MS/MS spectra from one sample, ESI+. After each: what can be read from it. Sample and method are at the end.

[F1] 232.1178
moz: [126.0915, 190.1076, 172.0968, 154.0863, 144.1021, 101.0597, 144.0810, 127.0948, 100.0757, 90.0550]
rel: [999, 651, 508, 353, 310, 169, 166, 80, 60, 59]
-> C10H18NO5+; most likely C10H17NO5 as [M+H]+. No structure assigned. Class: Carboxylic acids and derivatives. Eluted at 2.0 min.
Fragment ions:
- 190.1076 = C8H16NO4+ (loss of C2H2O)
- 172.0968 = C8H14NO3+ (loss of C2H4O2)
- 154.0863 = C8H12NO2+ (loss of C2H6O3)
- 144.1021 = C7H14NO2+ (loss of C3H4O3)
- 126.0915 = C7H12NO+
- 101.0597 = C5H9O2+
- 100.0757 = C5H10NO+
- 90.0550 = C3H8NO2+

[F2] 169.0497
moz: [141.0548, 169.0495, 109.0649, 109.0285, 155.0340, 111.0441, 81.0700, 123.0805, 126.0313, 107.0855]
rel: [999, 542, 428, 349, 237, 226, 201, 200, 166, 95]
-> C8H9O4+; most likely C8H8O4 as [M+H]+. No structure assigned. Eluted at 2.0 min.
Candidates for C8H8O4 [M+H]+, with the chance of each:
- 2,6-Dimethoxyquinone, COC1=CC(=O)C=C(OC)C1=O: 18%
- 2,5-Dimethoxy-1,4-benzoquinone, COC1=CC(=O)C(OC)=CC1=O: 14%
- 4,5-dimethoxycyclohexa-3,5-diene-1,2-dione, COC1=CC(=O)C(=O)C=C1OC: 5%
- 3,5-dimethoxycyclohexa-3,5-diene-1,2-dione, COC1=CC(=O)C(=O)C(OC)=C1: 4%
- something else: 59%
Fragment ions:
- 169.0495 = C8H9O4+ precursor
- 155.0340 = C7H7O4+ (loss of CH2)
- 141.0548 = C7H9O3+ (loss of CO)
- 126.0313 = C6H6O3+•
- 111.0441 = C6H7O2+ (loss of C2H2O2)
- 109.0285 = C6H5O2+ (loss of C2H4O2)
- 81.0700 = C6H9+ (loss of C2O4)

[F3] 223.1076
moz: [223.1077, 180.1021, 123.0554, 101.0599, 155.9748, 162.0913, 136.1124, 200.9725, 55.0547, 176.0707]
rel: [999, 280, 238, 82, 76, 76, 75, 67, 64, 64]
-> The ion is C11H15N2O3+. Eluted at 2.0 min.
Fragment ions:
- 223.1077 = C11H15N2O3+ precursor
- 180.1021 = C10H14NO2+ (loss of HNCO)
- 176.0707 = C10H10NO2+ (loss of CH5NO)
- 162.0913 = C10H12NO+ (loss of CH3NO2)
- 136.1124 = C9H14N+ (loss of C2HNO3)
- 123.0554 = C6H7N2O+
- 101.0599 = C5H9O2+
- 55.0547 = C4H7+

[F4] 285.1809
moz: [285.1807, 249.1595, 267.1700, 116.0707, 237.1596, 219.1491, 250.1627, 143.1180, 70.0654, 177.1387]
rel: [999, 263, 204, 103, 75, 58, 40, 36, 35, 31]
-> Best ion formula, uncertain: C14H25N2O4+. Eluted at 2.1 min.
Fragment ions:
- 285.1807 = C14H25N2O4+ precursor
- 267.1700 = C14H23N2O3+ (loss of H2O)
- 249.1595 = C14H21N2O2+ (loss of 2 H2O)
- 237.1596 = C13H21N2O2+ (loss of CH4O2)
- 219.1491 = C13H19N2O+ (loss of CH6O3)
- 177.1387 = C11H17N2+
- 143.1180 = C7H15N2O+
- 116.0707 = C5H10NO2+
- 70.0654 = C4H8N+

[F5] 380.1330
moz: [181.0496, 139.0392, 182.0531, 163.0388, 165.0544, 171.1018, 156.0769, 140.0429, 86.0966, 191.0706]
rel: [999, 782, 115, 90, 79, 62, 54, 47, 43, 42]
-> C18H22NO8+; most likely C18H18O8 as [M+NH4]+. No structure assigned. Eluted at 2.1 min.
Fragment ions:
- 191.0706 = C11H11O3+
- 181.0496 = C9H9O4+
- 171.1018 = C9H15O3+
- 165.0544 = C9H9O3+
- 163.0388 = C9H7O3+
- 139.0392 = C7H7O3+

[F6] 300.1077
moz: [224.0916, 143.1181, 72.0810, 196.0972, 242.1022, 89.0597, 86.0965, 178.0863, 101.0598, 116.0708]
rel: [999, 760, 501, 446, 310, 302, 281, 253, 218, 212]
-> C13H18NO7+; most likely C13H17NO7 as [M+H]+. No structure assigned. Eluted at 2.1 min.
Fragment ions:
- 242.1022 = C11H16NO5+ (loss of C2H2O2)
- 224.0916 = C11H14NO4+ (loss of C2H4O3)
- 196.0972 = C10H14NO3+
- 178.0863 = C10H12NO2+
- 116.0708 = C5H10NO2+
- 101.0598 = C5H9O2+
- 89.0597 = C4H9O2+
- 86.0965 = C5H12N+
- 72.0810 = C4H10N+

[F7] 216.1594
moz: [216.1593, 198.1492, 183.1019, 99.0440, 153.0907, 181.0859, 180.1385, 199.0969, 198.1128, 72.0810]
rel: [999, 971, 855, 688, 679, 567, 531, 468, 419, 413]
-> C11H22NO3+; most likely C11H21NO3 as [M+H]+. No structure assigned. Eluted at 2.1 min.
Fragment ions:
- 216.1593 = C11H22NO3+ precursor
- 198.1492 = C11H20NO2+ (loss of H2O)
- 180.1385 = C11H18NO+ (loss of 2 H2O)
- 153.0907 = C9H13O2+ (loss of C2H9NO)
- 99.0440 = C5H7O2+
- 72.0810 = C4H10N+

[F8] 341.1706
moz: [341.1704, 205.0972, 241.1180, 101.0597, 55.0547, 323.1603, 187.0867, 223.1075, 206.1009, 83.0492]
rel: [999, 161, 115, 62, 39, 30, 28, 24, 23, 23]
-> C16H25N2O6+; most likely C16H24N2O6 as [M+H]+. No structure assigned. Eluted at 2.2 min.
Fragment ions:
- 341.1704 = C16H25N2O6+ precursor
- 323.1603 = C16H23N2O5+ (loss of H2O)
- 241.1180 = C11H17N2O4+
- 223.1075 = C11H15N2O3+
- 205.0972 = C11H13N2O2+
- 187.0867 = C11H11N2O+
- 101.0597 = C5H9O2+
- 83.0492 = C5H7O+
- 55.0547 = C4H7+

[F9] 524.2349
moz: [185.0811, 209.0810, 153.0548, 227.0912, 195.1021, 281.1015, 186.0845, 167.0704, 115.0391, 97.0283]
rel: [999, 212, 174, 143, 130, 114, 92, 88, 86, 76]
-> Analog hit: Kelampayoside A | COc1cc(OC2OC(COC3OCC(O)(CO)C3O)C(O)C(O)C2O)cc(OC)c1OC | [M+NH4]+ | delta +28.0313 | +C2H4. That gives C22H34O13 ([M+NH4]+). The scaffold is a hypothesis. Eluted at 2.2 min.
Fragment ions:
- 281.1015 = C14H17O6+
- 227.0912 = C11H15O5+
- 209.0810 = C11H13O4+
- 195.1021 = C11H15O3+
- 185.0811 = C9H13O4+
- 167.0704 = C9H11O3+
- 153.0548 = C8H9O3+
- 115.0391 = C5H7O3+
- 97.0283 = C5H5O2+

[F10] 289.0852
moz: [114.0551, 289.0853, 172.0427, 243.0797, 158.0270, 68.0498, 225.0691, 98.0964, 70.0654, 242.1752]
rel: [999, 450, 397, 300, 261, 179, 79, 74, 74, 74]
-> The ion is C11H17N2O5S+. Class: Carboxylic acids and derivatives. Eluted at 2.3 min.
Fragment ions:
- 289.0853 = C11H17N2O5S+ precursor
- 243.0797 = C10H15N2O3S+ (loss of CH2O2)
- 225.0691 = C10H13N2O2S+ (loss of CH2O2 + H2O)
- 172.0427 = C7H10NO2S+
- 158.0270 = C6H8NO2S+
- 114.0551 = C5H8NO2+
- 98.0964 = C6H12N+
- 70.0654 = C4H8N+
- 68.0498 = C4H6N+

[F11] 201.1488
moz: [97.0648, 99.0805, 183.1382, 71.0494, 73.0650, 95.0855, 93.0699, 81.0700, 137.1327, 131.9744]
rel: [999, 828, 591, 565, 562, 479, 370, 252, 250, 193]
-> Precursor ion composition C11H21O3+; no structure assigned. Eluted at 2.3 min.
Fragment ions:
- 183.1382 = C11H19O2+ (loss of H2O)
- 137.1327 = C10H17+ (loss of CH2O2 + H2O)
- 99.0805 = C6H11O+
- 97.0648 = C6H9O+
- 95.0855 = C7H11+
- 93.0699 = C7H9+
- 81.0700 = C6H9+
- 73.0650 = C4H9O+
- 71.0494 = C4H7O+

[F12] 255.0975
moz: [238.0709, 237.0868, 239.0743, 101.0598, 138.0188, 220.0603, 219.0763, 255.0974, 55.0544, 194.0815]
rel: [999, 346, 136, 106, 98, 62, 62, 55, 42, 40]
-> The ion is C11H15N2O5+. Eluted at 2.3 min.
Fragment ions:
- 255.0974 = C11H15N2O5+ precursor
- 238.0709 = C11H12NO5+ (loss of NH3)
- 237.0868 = C11H13N2O4+ (loss of H2O)
- 220.0603 = C11H10NO4+ (loss of H2O + NH3)
- 219.0763 = C11H11N2O3+ (loss of 2 H2O)
- 138.0188 = C6H4NO3+
- 101.0598 = C5H9O2+
- 55.0544 = C4H7+

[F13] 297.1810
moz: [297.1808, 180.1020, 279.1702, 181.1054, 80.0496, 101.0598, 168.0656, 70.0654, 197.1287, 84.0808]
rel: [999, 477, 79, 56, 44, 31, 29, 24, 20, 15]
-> Best ion formula, uncertain: C15H25N2O4+. This ion alone may not settle the call. Eluted at 2.3 min.
Fragment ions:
- 297.1808 = C15H25N2O4+ precursor
- 279.1702 = C15H23N2O3+ (loss of H2O)
- 197.1287 = C10H17N2O2+
- 180.1020 = C10H14NO2+
- 168.0656 = C8H10NO3+
- 101.0598 = C5H9O2+
- 80.0496 = C5H6N+
- 70.0654 = C4H8N+

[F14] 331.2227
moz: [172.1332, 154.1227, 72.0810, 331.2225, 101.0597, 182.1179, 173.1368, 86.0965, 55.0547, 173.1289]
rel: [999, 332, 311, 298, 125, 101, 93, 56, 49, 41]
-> C16H31N2O5+; most likely C16H30N2O5 as [M+H]+. No structure assigned. Class: Carboxylic acids and derivatives. Eluted at 2.3 min.
Fragment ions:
- 331.2225 = C16H31N2O5+ precursor
- 182.1179 = C10H16NO2+
- 173.1289 = C8H17N2O2+
- 172.1332 = C9H18NO2+
- 154.1227 = C9H16NO+
- 101.0597 = C5H9O2+
- 86.0965 = C5H12N+
- 72.0810 = C4H10N+
- 55.0547 = C4H7+

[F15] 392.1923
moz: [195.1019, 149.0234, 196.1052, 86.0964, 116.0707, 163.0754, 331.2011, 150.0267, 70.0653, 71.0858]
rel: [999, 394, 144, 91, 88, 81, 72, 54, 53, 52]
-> C17H30NO9+; most likely C17H26O9 as [M+NH4]+. No structure assigned. Eluted at 2.3 min.
Candidates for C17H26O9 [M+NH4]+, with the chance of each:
- CCC(O)c1cc(OC)c(OC2OC(CO)C(O)C(O)C2O)c(OC)c1: 26%
- something else: 74%
Fragment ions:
- 195.1019 = C11H15O3+
- 163.0754 = C10H11O2+
- 149.0234 = C8H5O3+
- 71.0858 = C5H11+

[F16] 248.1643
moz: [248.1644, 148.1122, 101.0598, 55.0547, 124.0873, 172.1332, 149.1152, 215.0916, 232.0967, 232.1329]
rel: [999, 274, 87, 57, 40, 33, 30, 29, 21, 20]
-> The ion is C15H22NO2+. Eluted at 2.4 min.
Fragment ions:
- 248.1644 = C15H22NO2+ precursor
- 232.1329 = C14H18NO2+ (loss of CH4)
- 172.1332 = C9H18NO2+ (loss of C6H4)
- 148.1122 = C10H14N+
- 101.0598 = C5H9O2+
- 55.0547 = C4H7+

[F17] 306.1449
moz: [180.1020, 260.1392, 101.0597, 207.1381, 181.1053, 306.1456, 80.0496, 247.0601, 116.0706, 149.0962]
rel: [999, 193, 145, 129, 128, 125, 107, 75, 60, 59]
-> Best ion formula, uncertain: C15H20N3O4+. Eluted at 2.4 min.
Candidates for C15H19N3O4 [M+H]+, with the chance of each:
- Cc1cn(C2CC(Cn3cccc3)C(CO)O2)c(=O)[nH]c1=O (in silico): 12%
- something else: 88%
Fragment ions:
- 306.1456 = C15H20N3O4+ precursor
- 260.1392 = C14H18N3O2+ (loss of CH2O2)
- 207.1381 = C13H19O2+ (loss of C2HN3O2)
- 180.1020 = C10H14NO2+
- 149.0962 = C10H13O+
- 116.0706 = C5H10NO2+
- 101.0597 = C5H9O2+
- 80.0496 = C5H6N+

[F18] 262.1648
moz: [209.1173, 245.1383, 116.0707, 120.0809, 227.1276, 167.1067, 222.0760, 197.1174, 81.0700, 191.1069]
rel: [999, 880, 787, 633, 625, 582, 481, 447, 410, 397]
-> No annotation. Eluted at 2.4 min.

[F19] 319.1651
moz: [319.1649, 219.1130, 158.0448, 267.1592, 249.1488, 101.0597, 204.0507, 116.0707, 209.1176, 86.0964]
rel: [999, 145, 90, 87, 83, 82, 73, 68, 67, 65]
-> C17H23N2O4+; most likely C17H22N2O4 as [M+H]+. No structure assigned. Eluted at 2.4 min.
Fragment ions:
- 319.1649 = C17H23N2O4+ precursor
- 249.1488 = C15H21O3+ (loss of C2H2N2O)
- 219.1130 = C12H15N2O2+
- 209.1176 = C12H17O3+
- 158.0448 = C6H8NO4+
- 116.0707 = C5H10NO2+
- 101.0597 = C5H9O2+
- 86.0964 = C5H12N+

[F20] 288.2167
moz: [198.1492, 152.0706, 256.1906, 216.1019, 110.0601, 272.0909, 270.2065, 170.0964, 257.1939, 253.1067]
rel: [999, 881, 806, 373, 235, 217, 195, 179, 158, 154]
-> The ion is C15H30NO4+. Eluted at 2.4 min.
Fragment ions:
- 270.2065 = C15H28NO3+ (loss of H2O)
- 256.1906 = C14H26NO3+ (loss of CH4O)
- 198.1492 = C11H20NO2+ (loss of C4H10O2)
- 152.0706 = C8H10NO2+
- 110.0601 = C6H8NO+

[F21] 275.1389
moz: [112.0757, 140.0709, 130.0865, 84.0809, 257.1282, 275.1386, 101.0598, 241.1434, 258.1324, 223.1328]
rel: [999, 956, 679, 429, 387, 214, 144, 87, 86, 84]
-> C15H19N2O3+; most likely C15H18N2O3 as [M+H]+. No structure assigned. Eluted at 2.4 min.
Candidates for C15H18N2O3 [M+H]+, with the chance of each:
- O=C(O)CCCCNCC(=O)c1c[nH]c2ccccc12 (in silico): 10%
- something else: 90%
Fragment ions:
- 275.1386 = C15H19N2O3+ precursor
- 257.1282 = C15H17N2O2+ (loss of H2O)
- 140.0709 = C7H10NO2+
- 130.0865 = C6H12NO2+
- 112.0757 = C6H10NO+
- 101.0598 = C5H9O2+
- 84.0809 = C5H10N+

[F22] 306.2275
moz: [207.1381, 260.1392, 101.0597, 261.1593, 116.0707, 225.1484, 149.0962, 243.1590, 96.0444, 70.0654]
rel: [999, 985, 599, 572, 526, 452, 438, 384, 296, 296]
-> The ion is C15H32NO5+. This ion alone may not settle the call. Eluted at 2.4 min.
Fragment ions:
- 243.1590 = C13H23O4+ (loss of C2H9NO)
- 225.1484 = C13H21O3+ (loss of C2H11NO2)
- 207.1381 = C13H19O2+ (loss of C2H13NO3)
- 149.0962 = C10H13O+
- 116.0707 = C5H10NO2+
- 101.0597 = C5H9O2+
- 96.0444 = C5H6NO+
- 70.0654 = C4H8N+

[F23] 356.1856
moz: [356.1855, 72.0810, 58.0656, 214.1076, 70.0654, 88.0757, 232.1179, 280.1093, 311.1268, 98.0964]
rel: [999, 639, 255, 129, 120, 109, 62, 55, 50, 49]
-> The ion is C21H26NO4+. Eluted at 2.5 min.
Fragment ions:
- 356.1855 = C21H26NO4+ precursor
- 214.1076 = C10H16NO4+
- 98.0964 = C6H12N+
- 88.0757 = C4H10NO+
- 72.0810 = C4H10N+
- 70.0654 = C4H8N+
- 58.0656 = C3H8N+

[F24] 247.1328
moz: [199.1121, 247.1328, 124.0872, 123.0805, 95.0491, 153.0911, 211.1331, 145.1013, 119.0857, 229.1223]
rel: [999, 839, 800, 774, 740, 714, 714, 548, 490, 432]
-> The ion is C15H19O3+. Eluted at 2.5 min.
Fragment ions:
- 247.1328 = C15H19O3+ precursor
- 229.1223 = C15H17O2+ (loss of H2O)
- 199.1121 = C14H15O+ (loss of CH4O2)
- 153.0911 = C9H13O2+ (loss of C6H6O)
- 145.1013 = C11H13+
- 123.0805 = C8H11O+
- 119.0857 = C9H11+
- 95.0491 = C6H7O+

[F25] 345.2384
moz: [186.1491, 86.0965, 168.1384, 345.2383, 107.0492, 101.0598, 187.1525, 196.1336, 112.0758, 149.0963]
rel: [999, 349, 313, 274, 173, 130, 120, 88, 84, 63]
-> C17H33N2O5+; most likely C17H32N2O5 as [M+H]+. No structure assigned. Class: Carboxylic acids and derivatives. Eluted at 2.5 min.
Fragment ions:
- 345.2383 = C17H33N2O5+ precursor
- 196.1336 = C11H18NO2+
- 186.1491 = C10H20NO2+
- 168.1384 = C10H18NO+
- 149.0963 = C10H13O+
- 112.0758 = C6H10NO+
- 107.0492 = C7H7O+
- 101.0598 = C5H9O2+
- 86.0965 = C5H12N+

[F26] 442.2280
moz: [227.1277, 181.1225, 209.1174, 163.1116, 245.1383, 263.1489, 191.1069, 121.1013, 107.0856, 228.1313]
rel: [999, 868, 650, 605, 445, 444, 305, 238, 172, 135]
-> C18H36NO11+; most likely C18H32O11 as [M+NH4]+. No structure assigned. Eluted at 2.5 min.
Fragment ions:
- 263.1489 = C12H23O6+
- 245.1383 = C12H21O5+
- 227.1277 = C12H19O4+
- 209.1174 = C12H17O3+
- 191.1069 = C12H15O2+
- 181.1225 = C11H17O2+
- 163.1116 = C11H15O+
- 121.1013 = C9H13+
- 107.0856 = C8H11+

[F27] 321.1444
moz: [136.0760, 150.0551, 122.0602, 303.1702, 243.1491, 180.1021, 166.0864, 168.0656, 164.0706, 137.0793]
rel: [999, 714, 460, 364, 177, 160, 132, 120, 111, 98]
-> Best ion formula, uncertain: C16H21N2O5+. Eluted at 2.6 min.
Fragment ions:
- 243.1491 = C15H19N2O+ (loss of CH2O4)
- 180.1021 = C10H14NO2+
- 168.0656 = C8H10NO3+
- 166.0864 = C9H12NO2+
- 164.0706 = C9H10NO2+
- 150.0551 = C8H8NO2+
- 136.0760 = C8H10NO+
- 122.0602 = C7H8NO+

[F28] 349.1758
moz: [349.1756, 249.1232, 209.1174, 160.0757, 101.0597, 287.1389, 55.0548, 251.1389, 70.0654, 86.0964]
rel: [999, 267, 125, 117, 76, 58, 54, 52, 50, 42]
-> Best ion formula, uncertain: C18H25N2O5+. Eluted at 2.6 min.
Fragment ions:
- 349.1756 = C18H25N2O5+ precursor
- 287.1389 = C16H19N2O3+ (loss of C2H6O2)
- 251.1389 = C13H19N2O3+ (loss of C5H6O2)
- 249.1232 = C13H17N2O3+
- 209.1174 = C12H17O3+
- 160.0757 = C10H10NO+
- 101.0597 = C5H9O2+
- 86.0964 = C5H12N+
- 70.0654 = C4H8N+
- 55.0548 = C4H7+

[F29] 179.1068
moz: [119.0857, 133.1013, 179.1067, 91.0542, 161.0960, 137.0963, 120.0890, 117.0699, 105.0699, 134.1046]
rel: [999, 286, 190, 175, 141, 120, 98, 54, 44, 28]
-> The ion is C11H15O2+. Eluted at 2.6 min.
Fragment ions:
- 179.1067 = C11H15O2+ precursor
- 161.0960 = C11H13O+ (loss of H2O)
- 137.0963 = C9H13O+ (loss of C2H2O)
- 133.1013 = C10H13+ (loss of CH2O2)
- 119.0857 = C9H11+ (loss of C2H4O2)
- 117.0699 = C9H9+ (loss of C2H6O2)
- 105.0699 = C8H9+ (loss of C3H6O2)
- 91.0542 = C7H7+ (loss of C4H8O2)

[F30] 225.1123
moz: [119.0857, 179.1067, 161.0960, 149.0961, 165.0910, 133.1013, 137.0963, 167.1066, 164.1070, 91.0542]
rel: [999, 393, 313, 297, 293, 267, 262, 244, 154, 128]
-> The ion is C12H17O4+. Eluted at 2.7 min.
Fragment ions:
- 179.1067 = C11H15O2+ (loss of CH2O2)
- 167.1066 = C10H15O2+ (loss of C2H2O2)
- 165.0910 = C10H13O2+ (loss of C2H4O2)
- 161.0960 = C11H13O+ (loss of CH2O2 + H2O)
- 149.0961 = C10H13O+ (loss of C2H4O3)
- 137.0963 = C9H13O+ (loss of C3H4O3)
- 133.1013 = C10H13+ (loss of C2H4O4)
- 119.0857 = C9H11+
- 91.0542 = C7H7+

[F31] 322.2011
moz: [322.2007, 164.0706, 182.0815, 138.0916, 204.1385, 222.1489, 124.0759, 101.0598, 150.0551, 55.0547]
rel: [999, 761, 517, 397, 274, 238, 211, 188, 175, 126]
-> The ion is C18H28NO4+. Eluted at 2.7 min.
Fragment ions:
- 322.2007 = C18H28NO4+ precursor
- 222.1489 = C13H20NO2+
- 204.1385 = C13H18NO+
- 182.0815 = C9H12NO3+
- 164.0706 = C9H10NO2+
- 150.0551 = C8H8NO2+
- 138.0916 = C8H12NO+
- 124.0759 = C7H10NO+
- 101.0598 = C5H9O2+
- 55.0547 = C4H7+

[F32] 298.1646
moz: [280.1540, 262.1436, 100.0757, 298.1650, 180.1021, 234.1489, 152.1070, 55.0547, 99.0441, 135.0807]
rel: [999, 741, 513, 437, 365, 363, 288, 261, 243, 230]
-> The ion is C15H24NO5+. Eluted at 2.7 min.
Fragment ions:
- 298.1650 = C15H24NO5+ precursor
- 280.1540 = C15H22NO4+ (loss of H2O)
- 262.1436 = C15H20NO3+ (loss of 2 H2O)
- 234.1489 = C14H20NO2+ (loss of CH2O2 + H2O)
- 180.1021 = C10H14NO2+
- 152.1070 = C9H14NO+
- 135.0807 = C9H11O+
- 100.0757 = C5H10NO+
- 99.0441 = C5H7O2+
- 55.0547 = C4H7+

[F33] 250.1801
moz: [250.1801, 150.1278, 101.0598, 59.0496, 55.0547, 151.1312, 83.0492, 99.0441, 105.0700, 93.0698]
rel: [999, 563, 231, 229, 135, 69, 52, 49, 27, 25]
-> The ion is C15H24NO2+. Eluted at 2.7 min.
Fragment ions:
- 250.1801 = C15H24NO2+ precursor
- 150.1278 = C10H16N+
- 105.0700 = C8H9+
- 101.0598 = C5H9O2+
- 99.0441 = C5H7O2+
- 93.0698 = C7H9+
- 83.0492 = C5H7O+
- 59.0496 = C3H7O+
- 55.0547 = C4H7+

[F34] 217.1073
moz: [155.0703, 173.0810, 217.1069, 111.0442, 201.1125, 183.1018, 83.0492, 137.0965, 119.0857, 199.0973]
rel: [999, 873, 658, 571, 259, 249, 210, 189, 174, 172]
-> Best ion formula, uncertain: C10H17O5+. Eluted at 2.7 min.
Fragment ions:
- 217.1069 = C10H17O5+ precursor
- 199.0973 = C10H15O4+ (loss of H2O)
- 173.0810 = C8H13O4+ (loss of C2H4O)
- 155.0703 = C8H11O3+ (loss of C2H6O2)
- 137.0965 = C9H13O+ (loss of CH4O4)
- 119.0857 = C9H11+ (loss of CH6O5)
- 111.0442 = C6H7O2+
- 83.0492 = C5H7O+

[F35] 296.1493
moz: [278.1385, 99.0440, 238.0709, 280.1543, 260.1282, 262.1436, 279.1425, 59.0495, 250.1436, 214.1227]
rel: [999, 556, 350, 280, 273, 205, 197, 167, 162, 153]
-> C15H22NO5+; most likely C15H21NO5 as [M+H]+. No structure assigned. Eluted at 2.7 min.
Fragment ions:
- 278.1385 = C15H20NO4+ (loss of H2O)
- 260.1282 = C15H18NO3+ (loss of 2 H2O)
- 250.1436 = C14H20NO3+ (loss of CH2O2)
- 238.0709 = C11H12NO5+ (loss of C4H10)
- 214.1227 = C14H16NO+ (loss of CH6O4)
- 99.0440 = C5H7O2+
- 59.0495 = C3H7O+

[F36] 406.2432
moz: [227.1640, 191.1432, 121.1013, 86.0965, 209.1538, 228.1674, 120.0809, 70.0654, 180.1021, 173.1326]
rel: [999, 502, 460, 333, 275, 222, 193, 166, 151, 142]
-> The ion is C19H36NO8+. Eluted at 2.8 min.
Fragment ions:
- 227.1640 = C13H23O3+
- 209.1538 = C13H21O2+
- 191.1432 = C13H19O+
- 180.1021 = C10H14NO2+
- 173.1326 = C13H17+
- 121.1013 = C9H13+

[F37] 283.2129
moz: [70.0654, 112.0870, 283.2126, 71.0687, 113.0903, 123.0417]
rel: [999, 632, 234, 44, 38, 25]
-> C14H27N4O2+ fits the precursor and fragments; [M+H]+ of C14H26N4O2. Structure not assigned. Eluted at 2.8 min.
Fragment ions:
- 283.2126 = C14H27N4O2+ precursor
- 112.0870 = C5H10N3+
- 70.0654 = C4H8N+

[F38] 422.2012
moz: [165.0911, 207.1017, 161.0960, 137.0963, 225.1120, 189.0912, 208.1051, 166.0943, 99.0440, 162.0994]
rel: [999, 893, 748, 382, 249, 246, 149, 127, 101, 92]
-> C18H32NO10+; most likely C18H28O10 as [M+NH4]+. No structure assigned. Eluted at 2.8 min.
Candidates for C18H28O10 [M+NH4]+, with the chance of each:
- CC(=CC=CCC(C)C(O)CC(=O)O)C(=O)OC1OC(CO)C(O)C(O)C1O: 6%
- CC(=CC=CCC(C)C(CC(=O)O)OC1OC(CO)C(O)C(O)C1O)C(=O)O: 4%
- something else: 90%
Fragment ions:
- 225.1120 = C12H17O4+
- 207.1017 = C12H15O3+
- 189.0912 = C12H13O2+
- 165.0911 = C10H13O2+
- 161.0960 = C11H13O+
- 137.0963 = C9H13O+
- 99.0440 = C5H7O2+
